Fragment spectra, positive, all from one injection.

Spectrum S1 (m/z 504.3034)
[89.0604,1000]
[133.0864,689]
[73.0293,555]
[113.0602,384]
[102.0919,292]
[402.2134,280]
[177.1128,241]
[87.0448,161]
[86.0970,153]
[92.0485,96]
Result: Composition C21H46NO12+; not identified further. Likely class: Carboxylic acids and derivatives. Retention time: 493 s.
Peak formulas, by exact mass: 73.0293 = C3H5O2+; 87.0448 = C4H7O2+; 89.0604 = C4H9O2+; 113.0602 = C6H9O2+; 133.0864 = C6H13O3+; 177.1128 = C8H17O4+; 402.2134 = C19H32NO8+

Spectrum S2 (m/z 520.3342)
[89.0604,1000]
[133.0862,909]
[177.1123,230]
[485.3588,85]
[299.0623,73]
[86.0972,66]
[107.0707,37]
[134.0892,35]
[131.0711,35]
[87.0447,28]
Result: Composition C22H50NO12+; not identified further. Retention time: 461 s.
Peak formulas, by exact mass: 89.0604 = C4H9O2+; 133.0862 = C6H13O3+; 177.1123 = C8H17O4+

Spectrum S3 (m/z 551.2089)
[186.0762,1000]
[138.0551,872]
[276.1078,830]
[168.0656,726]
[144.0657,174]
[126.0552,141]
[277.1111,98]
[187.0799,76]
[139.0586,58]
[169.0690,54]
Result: Composition C22H35N2O14+; not identified further. Retention time: 371 s.
Peak formulas, by exact mass: 126.0552 = C6H8NO2+; 138.0551 = C7H8NO2+; 144.0657 = C6H10NO3+; 168.0656 = C8H10NO3+; 186.0762 = C8H12NO4+; 276.1078 = C11H18NO7+

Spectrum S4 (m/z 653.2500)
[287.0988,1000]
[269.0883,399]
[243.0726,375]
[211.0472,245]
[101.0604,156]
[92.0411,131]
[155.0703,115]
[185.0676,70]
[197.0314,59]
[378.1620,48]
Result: C35H39F2N2O6S+ fits the precursor and fragments; [M+H]+ of C35H38F2N2O6S. Structure not assigned. Retention time: 390 s.
Peak formulas, by exact mass: 101.0604 = C5H9O2+

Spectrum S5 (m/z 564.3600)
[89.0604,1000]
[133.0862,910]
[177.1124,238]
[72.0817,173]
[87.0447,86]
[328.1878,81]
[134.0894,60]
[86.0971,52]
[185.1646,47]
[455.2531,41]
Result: Composition C24H54NO13+; not identified further. Retention time: 471 s.
Peak formulas, by exact mass: 87.0447 = C4H7O2+; 89.0604 = C4H9O2+; 133.0862 = C6H13O3+; 177.1124 = C8H17O4+

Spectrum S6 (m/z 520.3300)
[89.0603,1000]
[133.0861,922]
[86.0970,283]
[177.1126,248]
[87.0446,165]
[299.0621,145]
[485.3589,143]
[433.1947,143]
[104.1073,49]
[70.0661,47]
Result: Composition C22H50NO12+; not identified further. Retention time: 470 s.
Peak formulas, by exact mass: 87.0446 = C4H7O2+; 89.0603 = C4H9O2+; 133.0861 = C6H13O3+; 177.1126 = C8H17O4+

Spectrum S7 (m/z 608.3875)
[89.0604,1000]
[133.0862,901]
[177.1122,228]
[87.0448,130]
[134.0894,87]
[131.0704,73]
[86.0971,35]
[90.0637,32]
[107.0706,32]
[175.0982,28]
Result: [M+NH4]+ of C26H54O14. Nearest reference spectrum HO-PEG13-OH, OCCOCCOCCOCCOCCOCCOCCOCCOCCOCCOCCOCCOCCO; the fit is partial, so an isomer is as likely. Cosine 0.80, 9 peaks. Retention time: 469 s.
Peak formulas, by exact mass: 87.0448 = C4H7O2+; 89.0604 = C4H9O2+; 133.0862 = C6H13O3+; 177.1122 = C8H17O4+

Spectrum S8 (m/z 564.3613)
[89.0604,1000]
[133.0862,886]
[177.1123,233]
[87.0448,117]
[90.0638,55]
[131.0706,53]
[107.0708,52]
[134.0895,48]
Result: Tentative: dodecaethylene glycol (C24H50O13, [M+NH4]+), OCCOCCOCCOCCOCCOCCOCCOCCOCCOCCOCCOCCO, or a close isomer. Retention time: 463 s.
Peak formulas, by exact mass: 87.0448 = C4H7O2+; 89.0604 = C4H9O2+; 131.0706 = C6H11O3+; 133.0862 = C6H13O3+; 177.1123 = C8H17O4+

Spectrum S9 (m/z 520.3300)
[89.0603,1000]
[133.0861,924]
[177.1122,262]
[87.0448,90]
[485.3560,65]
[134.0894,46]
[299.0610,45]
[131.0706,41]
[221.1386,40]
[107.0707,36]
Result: undecaethylene glycol, OCCOCCOCCOCCOCCOCCOCCOCCOCCOCCOCCO; C22H46O12, [M+NH4]+. No standard was run. Retention time: 447 s.
Structure candidates for C22H46O12 [M+NH4]+, most likely first: undecaethylene glycol, OCCOCCOCCOCCOCCOCCOCCOCCOCCOCCOCCO (0.96); none of these (0.04)
Peak formulas, by exact mass: 87.0448 = C4H7O2+; 89.0603 = C4H9O2+ (piece *CCOCCO); 131.0706 = C6H11O3+; 133.0861 = C6H13O3+ (piece *CCOCCOCCO); 177.1122 = C8H17O4+ (piece *CCOCCOCCOCCO); 221.1386 = C10H21O5+ (piece *CCOCCOCCOCCOCCO)

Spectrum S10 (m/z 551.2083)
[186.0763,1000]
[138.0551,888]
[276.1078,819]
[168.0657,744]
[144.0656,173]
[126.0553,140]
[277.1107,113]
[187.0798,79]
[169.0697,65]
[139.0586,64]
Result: Composition C22H35N2O14+; not identified further. Retention time: 364 s.
Peak formulas, by exact mass: 126.0553 = C6H8NO2+; 138.0551 = C7H8NO2+; 144.0656 = C6H10NO3+; 168.0657 = C8H10NO3+; 186.0763 = C8H12NO4+; 276.1078 = C11H18NO7+

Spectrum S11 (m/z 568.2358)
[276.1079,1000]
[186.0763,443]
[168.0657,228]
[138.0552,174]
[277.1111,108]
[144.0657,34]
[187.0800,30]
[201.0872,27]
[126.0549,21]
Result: Composition C22H38N3O14+; not identified further. Retention time: 369 s.
Peak formulas, by exact mass: 138.0552 = C7H8NO2+; 168.0657 = C8H10NO3+; 186.0763 = C8H12NO4+; 276.1079 = C11H18NO7+

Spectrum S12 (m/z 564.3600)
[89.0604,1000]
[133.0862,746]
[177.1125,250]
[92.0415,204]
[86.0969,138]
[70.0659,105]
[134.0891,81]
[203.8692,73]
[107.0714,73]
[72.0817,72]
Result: dodecaethylene glycol, OCCOCCOCCOCCOCCOCCOCCOCCOCCOCCOCCOCCO; C24H50O13, [M+NH4]+. No standard was run. Likely class: Organooxygen compounds. Retention time: 479 s.
Structure candidates for C24H50O13 [M+NH4]+, most likely first: dodecaethylene glycol, OCCOCCOCCOCCOCCOCCOCCOCCOCCOCCOCCOCCO (0.92); none of these (0.08)
Peak formulas, by exact mass: 89.0604 = C4H9O2+ (piece *CCOCCO); 107.0714 = C4H11O3+ (piece *OCCOCCO); 133.0862 = C6H13O3+ (piece *CCOCCOCCO); 177.1125 = C8H17O4+ (piece *CCOCCOCCOCCO)

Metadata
Species: Nostoc punctiforme
Instrument: Q Exactive
Preparation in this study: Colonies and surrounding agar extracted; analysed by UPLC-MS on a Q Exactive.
Extract: colony and surrounding agar
Genotype: wild type
Strain: ATCC 29133 (PCC 73102)
Title: Nostoc punctiforme ATCC 29133
